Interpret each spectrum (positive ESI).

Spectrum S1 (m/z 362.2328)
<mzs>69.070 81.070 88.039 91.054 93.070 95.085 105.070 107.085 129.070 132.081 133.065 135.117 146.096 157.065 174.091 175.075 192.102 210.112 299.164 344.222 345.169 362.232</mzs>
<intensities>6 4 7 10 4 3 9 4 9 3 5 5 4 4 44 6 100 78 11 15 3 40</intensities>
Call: C21H32NO4+; most likely C21H31NO4 as [M+H]+. No structure assigned. Estimated probability 0.70. RT 8.8 min.
Peaks:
69.070 C5H9+
88.039 C3H6NO2+
91.054 C7H7+
105.070 C8H9+
129.070 C10H9+
133.065 C9H9O+
135.117 C10H15+
174.091 C11H12NO+
175.075 C11H11O2+
192.102 C11H14NO2+
210.112 C11H16NO3+
299.164 C19H23O3+ (loss of C2H9NO)
344.222 C21H30NO3+ (loss of H2O)
362.232 precursor

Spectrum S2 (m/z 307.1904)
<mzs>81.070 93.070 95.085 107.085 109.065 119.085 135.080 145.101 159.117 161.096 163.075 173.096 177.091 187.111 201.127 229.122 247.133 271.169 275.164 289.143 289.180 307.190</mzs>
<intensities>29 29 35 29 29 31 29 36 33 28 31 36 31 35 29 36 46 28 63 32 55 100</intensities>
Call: Composition C18H27O4+; not identified further. Estimated probability 0.99. RT 8.0 min.
Peaks:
81.070 C6H9+
93.070 C7H9+
95.085 C7H11+
107.085 C8H11+
109.065 C7H9O+
119.085 C9H11+
135.080 C9H11O+
145.101 C11H13+
159.117 C12H15+
161.096 C11H13O+
163.075 C10H11O2+
173.096 C12H13O+
177.091 C11H13O2+
187.111 C13H15O+
201.127 C14H17O+
229.122 C15H17O2+ (loss of C3H10O2)
247.133 C15H19O3+ (loss of C3H8O)
271.169 C18H23O2+ (loss of 2 H2O)
275.164 C17H23O3+ (loss of CH4O)
289.180 C18H25O3+ (loss of H2O)
307.190 precursor

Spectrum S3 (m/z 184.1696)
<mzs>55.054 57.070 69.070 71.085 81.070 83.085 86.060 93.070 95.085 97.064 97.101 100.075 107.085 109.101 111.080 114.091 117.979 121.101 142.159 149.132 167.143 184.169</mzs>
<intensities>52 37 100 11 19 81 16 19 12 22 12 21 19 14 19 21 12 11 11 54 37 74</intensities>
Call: Composition C11H22NO+; not identified further. Estimated probability 0.99. RT 7.9 min.
Peaks:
55.054 C4H7+
57.070 C4H9+
69.070 C5H9+
71.085 C5H11+
81.070 C6H9+
83.085 C6H11+
86.060 C4H8NO+ (loss of C7H14)
93.070 C7H9+ (loss of C4H13NO)
95.085 C7H11+ (loss of C4H11NO)
97.064 C6H9O+ (loss of C5H13N)
97.101 C7H13+ (loss of C4H9NO)
100.075 C5H10NO+ (loss of C6H12)
107.085 C8H11+ (loss of C3H11NO)
109.101 C8H13+ (loss of C3H9NO)
111.080 C7H11O+ (loss of C4H11N)
114.091 C6H12NO+ (loss of C5H10)
121.101 C9H13+ (loss of C2H9NO)
142.159 C9H20N+ (loss of C2H2O)
149.132 C11H17+ (loss of H2O + NH3)
167.143 C11H19O+ (loss of NH3)
184.169 precursor

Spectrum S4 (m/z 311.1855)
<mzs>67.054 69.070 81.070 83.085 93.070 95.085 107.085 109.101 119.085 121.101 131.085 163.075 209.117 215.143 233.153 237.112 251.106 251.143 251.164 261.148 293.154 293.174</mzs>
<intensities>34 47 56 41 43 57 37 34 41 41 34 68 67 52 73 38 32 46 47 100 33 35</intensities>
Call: Composition C17H27O5+; not identified further. Estimated probability 0.99. RT 8.9 min.
Peaks:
67.054 C5H7+
69.070 C5H9+
81.070 C6H9+
83.085 C6H11+
93.070 C7H9+
95.085 C7H11+
107.085 C8H11+
109.101 C8H13+
119.085 C9H11+
121.101 C9H13+
131.085 C10H11+
163.075 C10H11O2+
209.117 C12H17O3+
215.143 C15H19O+ (loss of C2H8O4)
233.153 C15H21O2+ (loss of C2H6O3)
237.112 C13H17O4+ (loss of C4H10O)
251.164 C15H23O3+ (loss of C2H4O2)
261.148 C16H21O3+ (loss of CH6O2)
293.174 C17H25O4+ (loss of H2O)

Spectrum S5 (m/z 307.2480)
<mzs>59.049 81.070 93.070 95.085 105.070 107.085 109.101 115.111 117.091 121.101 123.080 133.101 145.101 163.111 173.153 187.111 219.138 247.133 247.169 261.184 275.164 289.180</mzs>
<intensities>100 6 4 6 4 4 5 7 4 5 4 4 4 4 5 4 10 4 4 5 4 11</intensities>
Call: C16H35O5+; most likely C16H34O5 as [M+H]+. No structure assigned. Class: Organooxygen compounds. Estimated probability 0.98. RT 8.9 min.
Ranked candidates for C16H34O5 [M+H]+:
CCCCOCC(C)OCC(C)OCC(C)OCC(C)O (0.07)
3-[3-[3-(3-butoxypropoxy)propoxy]propoxy]propan-1-ol, CCCCOCCCOCCCOCCCOCCCO (0.04)
other (0.89)
Peaks:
59.049 C3H7O+
81.070 C6H9+
93.070 C7H9+
95.085 C7H11+
109.101 C8H13+
115.111 C7H15O+
121.101 C9H13+
123.080 C8H11O+
133.101 C10H13+
145.101 C11H13+
173.153 C10H21O2+

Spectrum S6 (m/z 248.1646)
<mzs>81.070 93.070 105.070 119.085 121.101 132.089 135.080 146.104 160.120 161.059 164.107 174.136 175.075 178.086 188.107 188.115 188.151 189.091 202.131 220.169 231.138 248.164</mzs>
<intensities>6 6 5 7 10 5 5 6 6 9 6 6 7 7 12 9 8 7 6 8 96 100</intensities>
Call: C15H22NO2+; most likely C15H21NO2 as [M+H]+. No structure assigned. Estimated probability 0.82. RT 8.2 min.
Ranked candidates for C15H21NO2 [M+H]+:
CC1(C)CCCC2(C)C3=C(CCC12)C(O)=NC3=O (0.15)
other (0.85)
Peaks:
81.070 C6H9+
93.070 C7H9+
105.070 C8H9+
119.085 C9H11+
121.101 C9H13+
135.080 C9H11O+
161.059 C10H9O2+ (loss of C5H13N)
164.107 C10H14NO+ (loss of C5H8O)
175.075 C11H11O2+ (loss of C4H11N)
178.086 C10H12NO2+ (loss of C5H10)
188.107 C12H14NO+ (loss of C3H8O)
189.091 C12H13O2+ (loss of C3H9N)
220.169 C14H22NO+ (loss of CO)
231.138 C15H19O2+ (loss of NH3)
248.164 precursor

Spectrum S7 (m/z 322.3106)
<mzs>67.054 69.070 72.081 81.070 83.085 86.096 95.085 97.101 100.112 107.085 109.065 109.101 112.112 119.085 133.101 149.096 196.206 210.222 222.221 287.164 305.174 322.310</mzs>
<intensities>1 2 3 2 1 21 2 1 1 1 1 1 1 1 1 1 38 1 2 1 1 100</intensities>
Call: Best ion formula, uncertain: C21H40NO+. Estimated probability 0.82. RT 8.5 min.
Peaks:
69.070 C5H9+
72.081 C4H10N+
81.070 C6H9+
86.096 C5H12N+
95.085 C7H11+
196.206 C13H26N+
222.221 C15H28N+
322.310 precursor

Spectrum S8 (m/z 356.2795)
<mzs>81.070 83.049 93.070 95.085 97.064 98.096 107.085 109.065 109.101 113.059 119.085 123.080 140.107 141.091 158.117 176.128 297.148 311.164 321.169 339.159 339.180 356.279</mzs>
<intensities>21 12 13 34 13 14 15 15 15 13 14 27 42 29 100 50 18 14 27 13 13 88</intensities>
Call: Composition C20H38NO4+; not identified further. Estimated probability 1.00. RT 7.9 min.
Peaks:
81.070 C6H9+
83.049 C5H7O+
93.070 C7H9+
95.085 C7H11+
97.064 C6H9O+
98.096 C6H12N+
107.085 C8H11+
109.065 C7H9O+
109.101 C8H13+
113.059 C6H9O2+
119.085 C9H11+
123.080 C8H11O+
140.107 C8H14NO+
141.091 C8H13O2+
158.117 C8H16NO2+
176.128 C8H18NO3+
356.279 precursor

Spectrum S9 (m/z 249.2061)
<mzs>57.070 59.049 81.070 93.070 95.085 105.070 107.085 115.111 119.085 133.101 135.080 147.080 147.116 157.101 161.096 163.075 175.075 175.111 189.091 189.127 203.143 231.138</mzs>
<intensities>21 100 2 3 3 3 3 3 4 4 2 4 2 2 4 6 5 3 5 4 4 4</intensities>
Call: C13H29O4+; most likely C13H28O4 as [M+H]+. No structure assigned. Class: Organooxygen compounds. Estimated probability 0.96. RT 8.0 min.
Peaks:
57.070 C4H9+
59.049 C3H7O+
119.085 C9H11+
133.101 C10H13+

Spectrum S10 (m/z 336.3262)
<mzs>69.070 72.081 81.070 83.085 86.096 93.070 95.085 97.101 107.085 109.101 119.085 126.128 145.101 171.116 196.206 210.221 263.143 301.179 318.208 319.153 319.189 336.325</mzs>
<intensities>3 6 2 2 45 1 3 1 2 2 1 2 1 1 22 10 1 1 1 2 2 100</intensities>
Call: Composition C22H42NO+; not identified further. Estimated probability 0.94. RT 8.6 min.
Peaks:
69.070 C5H9+
72.081 C4H10N+
83.085 C6H11+
86.096 C5H12N+
95.085 C7H11+
196.206 C13H26N+
210.221 C14H28N+
336.325 precursor

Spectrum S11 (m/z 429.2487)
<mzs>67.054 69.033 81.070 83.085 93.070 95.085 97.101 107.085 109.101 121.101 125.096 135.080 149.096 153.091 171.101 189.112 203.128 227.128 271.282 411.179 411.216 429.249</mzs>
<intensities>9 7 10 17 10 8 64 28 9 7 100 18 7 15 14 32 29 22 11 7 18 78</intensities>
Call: Composition C22H37O8+; not identified further. Estimated probability 1.00. RT 8.7 min.
Peaks:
67.054 C5H7+
69.033 C4H5O+
81.070 C6H9+
83.085 C6H11+
93.070 C7H9+
95.085 C7H11+
97.101 C7H13+
107.085 C8H11+
109.101 C8H13+
121.101 C9H13+
125.096 C8H13O+
135.080 C9H11O+
149.096 C10H13O+
153.091 C9H13O2+
171.101 C9H15O3+
189.112 C9H17O4+
203.128 C10H19O4+
227.128 C12H19O4+
429.249 precursor

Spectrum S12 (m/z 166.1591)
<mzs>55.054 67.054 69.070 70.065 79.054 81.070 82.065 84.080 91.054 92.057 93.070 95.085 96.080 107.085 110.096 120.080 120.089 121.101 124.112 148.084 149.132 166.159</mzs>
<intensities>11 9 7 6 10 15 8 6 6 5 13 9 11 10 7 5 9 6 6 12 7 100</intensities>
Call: Composition C11H20N+; not identified further. May be an in-source fragment. Estimated probability 0.98. RT 7.9 min.
Peaks:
55.054 C4H7+
67.054 C5H7+ (loss of C6H13N)
69.070 C5H9+ (loss of C6H11N)
70.065 C4H8N+ (loss of C7H12)
79.054 C6H7+ (loss of C5H13N)
81.070 C6H9+ (loss of C5H11N)
82.065 C5H8N+ (loss of C6H12)
84.080 C5H10N+ (loss of C6H10)
91.054 C7H7+ (loss of C4H13N)
93.070 C7H9+ (loss of C4H11N)
95.085 C7H11+ (loss of C4H9N)
96.080 C6H10N+ (loss of C5H10)
107.085 C8H11+ (loss of C3H9N)
110.096 C7H12N+ (loss of C4H8)
121.101 C9H13+ (loss of C2H7N)
124.112 C8H14N+ (loss of C3H6)
149.132 C11H17+ (loss of NH3)
166.159 precursor

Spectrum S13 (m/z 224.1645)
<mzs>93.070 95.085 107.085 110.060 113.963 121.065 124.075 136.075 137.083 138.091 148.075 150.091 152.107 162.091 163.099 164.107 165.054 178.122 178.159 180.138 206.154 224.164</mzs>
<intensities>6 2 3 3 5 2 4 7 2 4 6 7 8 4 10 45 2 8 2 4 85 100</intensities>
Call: C13H22NO2+; most likely C13H21NO2 as [M+H]+. No structure assigned. Estimated probability 0.84. RT 7.9 min.
Peaks:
93.070 C7H9+
124.075 C7H10NO+
136.075 C8H10NO+ (loss of C5H12O)
138.091 C8H12NO+ (loss of C5H10O)
150.091 C9H12NO+ (loss of C4H10O)
152.107 C9H14NO+ (loss of C4H8O)
162.091 C10H12NO+ (loss of C3H10O)
163.099 C10H13NO+•
164.107 C10H14NO+ (loss of C3H8O)
178.122 C11H16NO+ (loss of C2H6O)
180.138 C11H18NO+ (loss of C2H4O)
206.154 C13H20NO+ (loss of H2O)
224.164 precursor

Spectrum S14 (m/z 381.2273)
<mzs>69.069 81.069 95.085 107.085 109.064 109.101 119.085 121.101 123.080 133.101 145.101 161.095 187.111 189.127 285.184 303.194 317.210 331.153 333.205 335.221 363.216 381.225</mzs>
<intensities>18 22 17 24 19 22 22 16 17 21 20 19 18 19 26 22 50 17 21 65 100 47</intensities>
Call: C21H33O6+; most likely C21H32O6 as [M+H]+. No structure assigned. Estimated probability 0.81. RT 8.2 min.
Peaks:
69.069 C5H9+
81.069 C6H9+
95.085 C7H11+
107.085 C8H11+
109.064 C7H9O+
109.101 C8H13+
119.085 C9H11+
121.101 C9H13+
123.080 C8H11O+
133.101 C10H13+
145.101 C11H13+
161.095 C11H13O+
187.111 C13H15O+
189.127 C13H17O+
285.184 C19H25O2+ (loss of C2H8O4)
303.194 C19H27O3+ (loss of C2H6O3)
317.210 C20H29O3+ (loss of CH2O2 + H2O)
333.205 C20H29O4+ (loss of CH4O2)
335.221 C20H31O4+ (loss of CH2O2)
363.216 C21H31O5+ (loss of H2O)
381.225 precursor

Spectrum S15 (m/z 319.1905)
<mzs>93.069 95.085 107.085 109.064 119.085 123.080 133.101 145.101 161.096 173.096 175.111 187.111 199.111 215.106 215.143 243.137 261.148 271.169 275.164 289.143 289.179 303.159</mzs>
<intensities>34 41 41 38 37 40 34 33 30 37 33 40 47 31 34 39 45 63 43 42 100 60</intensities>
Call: C19H27O4+; most likely C19H26O4 as [M+H]+. No structure assigned. Estimated probability 0.83. RT 8.2 min.
Peaks:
93.069 C7H9+
95.085 C7H11+
107.085 C8H11+
109.064 C7H9O+
119.085 C9H11+
123.080 C8H11O+
133.101 C10H13+
145.101 C11H13+
161.096 C11H13O+
173.096 C12H13O+
175.111 C12H15O+
187.111 C13H15O+
199.111 C14H15O+
215.106 C14H15O2+
215.143 C15H19O+
243.137 C16H19O2+ (loss of C3H8O2)
261.148 C16H21O3+ (loss of C3H6O)
271.169 C18H23O2+ (loss of CH4O2)
275.164 C17H23O3+ (loss of C2H4O)
289.143 C17H21O4+ (loss of C2H6)
289.179 C18H25O3+ (loss of CH2O)
303.159 C18H23O4+ (loss of CH4)

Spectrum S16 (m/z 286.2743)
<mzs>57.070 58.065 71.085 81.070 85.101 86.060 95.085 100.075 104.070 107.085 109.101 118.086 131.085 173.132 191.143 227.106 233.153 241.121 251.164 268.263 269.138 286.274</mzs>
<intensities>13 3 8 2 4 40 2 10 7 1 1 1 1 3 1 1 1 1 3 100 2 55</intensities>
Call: C17H36NO2+; most likely C17H35NO2 as [M+H]+. No structure assigned. Estimated probability 0.88. RT 7.9 min.
Peaks:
57.070 C4H9+
71.085 C5H11+
85.101 C6H13+
86.060 C4H8NO+
100.075 C5H10NO+
104.070 C4H10NO2+
268.263 C17H34NO+ (loss of H2O)
286.274 precursor

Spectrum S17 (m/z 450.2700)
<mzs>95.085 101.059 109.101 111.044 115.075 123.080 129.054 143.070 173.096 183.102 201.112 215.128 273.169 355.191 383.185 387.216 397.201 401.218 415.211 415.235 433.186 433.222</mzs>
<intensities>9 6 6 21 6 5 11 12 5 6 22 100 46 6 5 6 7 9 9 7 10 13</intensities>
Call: C21H40NO9+; most likely C21H36O9 as [M+NH4]+. No structure assigned. Estimated probability 0.94. RT 8.7 min.
Peaks:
95.085 C7H11+
101.059 C5H9O2+
109.101 C8H13+
111.044 C6H7O2+
115.075 C6H11O2+
123.080 C8H11O+
129.054 C6H9O3+
143.070 C7H11O3+
173.096 C12H13O+
183.102 C10H15O3+
201.112 C10H17O4+
215.128 C11H19O4+
273.169 C14H25O5+

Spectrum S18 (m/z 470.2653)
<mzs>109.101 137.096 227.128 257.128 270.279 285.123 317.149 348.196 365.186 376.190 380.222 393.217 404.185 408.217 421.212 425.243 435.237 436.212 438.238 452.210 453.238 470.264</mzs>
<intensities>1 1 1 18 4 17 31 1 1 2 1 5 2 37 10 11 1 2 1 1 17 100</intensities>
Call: Composition C26H36N3O5+; not identified further. Estimated probability 0.92. RT 8.6 min.
Peaks:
257.128 C15H17N2O2+
285.123 C16H17N2O3+
317.149 C17H21N2O4+
376.190 C24H26NO3+ (loss of C2H10N2O2)
393.217 C24H29N2O3+ (loss of C2H7NO2)
408.217 C25H30NO4+ (loss of CH6N2O)
421.212 C25H29N2O4+ (loss of CH7NO)
425.243 C25H33N2O4+ (loss of CH3NO)
453.238 C26H33N2O5+ (loss of NH3)
470.264 precursor

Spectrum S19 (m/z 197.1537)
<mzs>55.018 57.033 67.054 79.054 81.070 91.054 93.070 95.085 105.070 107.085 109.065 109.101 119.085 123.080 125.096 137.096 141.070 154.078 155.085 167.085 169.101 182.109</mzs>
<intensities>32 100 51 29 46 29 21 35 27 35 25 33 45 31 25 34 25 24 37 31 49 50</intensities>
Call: Composition C12H21O2+; not identified further. Estimated probability 1.00. RT 8.4 min.
Peaks:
55.018 C3H3O+
57.033 C3H5O+
67.054 C5H7+
79.054 C6H7+
81.070 C6H9+
91.054 C7H7+
93.070 C7H9+
95.085 C7H11+
105.070 C8H9+ (loss of C4H12O2)
107.085 C8H11+ (loss of C4H10O2)
109.065 C7H9O+ (loss of C5H12O)
109.101 C8H13+ (loss of C4H8O2)
119.085 C9H11+ (loss of C3H10O2)
123.080 C8H11O+ (loss of C4H10O)
125.096 C8H13O+ (loss of C4H8O)
137.096 C9H13O+ (loss of C3H8O)

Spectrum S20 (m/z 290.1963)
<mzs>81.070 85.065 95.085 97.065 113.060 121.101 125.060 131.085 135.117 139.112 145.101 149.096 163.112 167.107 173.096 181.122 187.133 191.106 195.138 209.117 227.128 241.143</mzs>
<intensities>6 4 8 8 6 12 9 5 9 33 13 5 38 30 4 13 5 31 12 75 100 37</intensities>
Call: C14H28NO5+; most likely C14H24O5 as [M+NH4]+. No structure assigned. Estimated probability 0.99. RT 8.5 min.
Peaks:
81.070 C6H9+
85.065 C5H9O+
95.085 C7H11+
97.065 C6H9O+
113.060 C6H9O2+
121.101 C9H13+
125.060 C7H9O2+
131.085 C10H11+
135.117 C10H15+
139.112 C9H15O+
145.101 C11H13+
149.096 C10H13O+
163.112 C11H15O+
173.096 C12H13O+
181.122 C11H17O2+
187.133 C10H19O3+
191.106 C12H15O2+ (loss of C2H13NO3)
195.138 C12H19O2+ (loss of C2H9NO3)
209.117 C12H17O3+ (loss of C2H11NO2)
227.128 C12H19O4+ (loss of C2H9NO)
241.143 C13H21O4+ (loss of CH7NO)

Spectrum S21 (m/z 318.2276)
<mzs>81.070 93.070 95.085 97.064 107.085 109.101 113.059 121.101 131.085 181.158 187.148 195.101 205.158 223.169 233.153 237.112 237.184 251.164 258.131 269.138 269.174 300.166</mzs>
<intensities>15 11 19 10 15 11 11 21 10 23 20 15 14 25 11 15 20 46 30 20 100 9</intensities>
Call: C16H32NO5+; most likely C16H28O5 as [M+NH4]+. No structure assigned. Estimated probability 0.97. RT 8.7 min.
Peaks:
81.070 C6H9+
93.070 C7H9+
95.085 C7H11+
97.064 C6H9O+
107.085 C8H11+
109.101 C8H13+
113.059 C6H9O2+
121.101 C9H13+
131.085 C10H11+
181.158 C12H21O+
187.148 C14H19+
205.158 C14H21O+
223.169 C14H23O2+ (loss of C2H9NO3)
233.153 C15H21O2+ (loss of CH11NO3)
237.184 C15H25O2+ (loss of CH7NO3)
251.164 C15H23O3+ (loss of CH9NO2)
269.174 C15H25O4+ (loss of CH7NO)

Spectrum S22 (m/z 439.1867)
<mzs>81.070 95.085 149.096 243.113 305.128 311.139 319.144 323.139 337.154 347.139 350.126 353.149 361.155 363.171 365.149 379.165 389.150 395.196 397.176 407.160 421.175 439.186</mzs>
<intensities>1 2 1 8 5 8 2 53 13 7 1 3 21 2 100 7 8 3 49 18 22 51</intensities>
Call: C24H27N2O6+; most likely C24H26N2O6 as [M+H]+. No structure assigned. Estimated probability 0.88. RT 8.0 min.
Peaks:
243.113 C14H15N2O2+
305.128 C19H17N2O2+
311.139 C18H19N2O3+
323.139 C19H19N2O3+
337.154 C20H21N2O3+
347.139 C21H19N2O3+ (loss of C3H8O3)
361.155 C22H21N2O3+ (loss of C2H6O3)
365.149 C21H21N2O4+ (loss of C3H6O2)
379.165 C22H23N2O4+ (loss of C2H4O2)
389.150 C23H21N2O4+ (loss of CH6O2)
397.176 C22H25N2O5+ (loss of C2H2O)
407.160 C23H23N2O5+ (loss of CH4O)
421.175 C24H25N2O5+ (loss of H2O)
439.186 precursor

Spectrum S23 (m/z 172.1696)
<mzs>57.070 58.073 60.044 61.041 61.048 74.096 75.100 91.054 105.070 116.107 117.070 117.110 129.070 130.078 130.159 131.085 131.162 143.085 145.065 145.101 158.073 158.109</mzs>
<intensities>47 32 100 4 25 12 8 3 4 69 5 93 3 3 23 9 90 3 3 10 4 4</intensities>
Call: C10H22NO+; most likely C10H21NO as [M+H]+. No structure assigned. Estimated probability 0.99. RT 8.1 min.
Ranked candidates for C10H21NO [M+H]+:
N,N-Dibutylacetamide, CCCCN(CCCC)C(C)=O (0.27)
other (0.73)
Peaks:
57.070 C4H9+
60.044 C2H6NO+
74.096 C4H12N+ (loss of C6H10O)
116.107 C6H14NO+ (loss of C4H8)
130.159 C8H20N+ (loss of C2H2O)

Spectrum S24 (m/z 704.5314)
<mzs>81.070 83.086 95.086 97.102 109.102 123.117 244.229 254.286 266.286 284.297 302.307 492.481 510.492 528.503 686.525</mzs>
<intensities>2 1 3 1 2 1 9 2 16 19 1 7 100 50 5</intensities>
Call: No annotation. RT 8.8 min.

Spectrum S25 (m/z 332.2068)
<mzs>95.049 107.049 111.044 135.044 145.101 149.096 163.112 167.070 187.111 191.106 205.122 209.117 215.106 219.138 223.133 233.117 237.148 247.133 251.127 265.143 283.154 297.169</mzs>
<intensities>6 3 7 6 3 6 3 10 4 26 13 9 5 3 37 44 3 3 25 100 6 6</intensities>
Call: C16H30NO6+; most likely C16H26O6 as [M+NH4]+. No structure assigned. Estimated probability 1.00. RT 8.2 min.
Peaks:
95.049 C6H7O+
111.044 C6H7O2+
135.044 C8H7O2+
149.096 C10H13O+
167.070 C9H11O3+
187.111 C13H15O+
205.122 C13H17O2+
215.106 C14H15O2+
223.133 C13H19O3+
233.117 C14H17O3+ (loss of C2H13NO3)
251.127 C14H19O4+ (loss of C2H11NO2)
265.143 C15H21O4+ (loss of CH9NO2)
283.154 C15H23O5+ (loss of CH7NO)
297.169 C16H25O5+ (loss of H2O + NH3)

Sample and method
Instrument: Orbitrap Fusion Lumos
Sample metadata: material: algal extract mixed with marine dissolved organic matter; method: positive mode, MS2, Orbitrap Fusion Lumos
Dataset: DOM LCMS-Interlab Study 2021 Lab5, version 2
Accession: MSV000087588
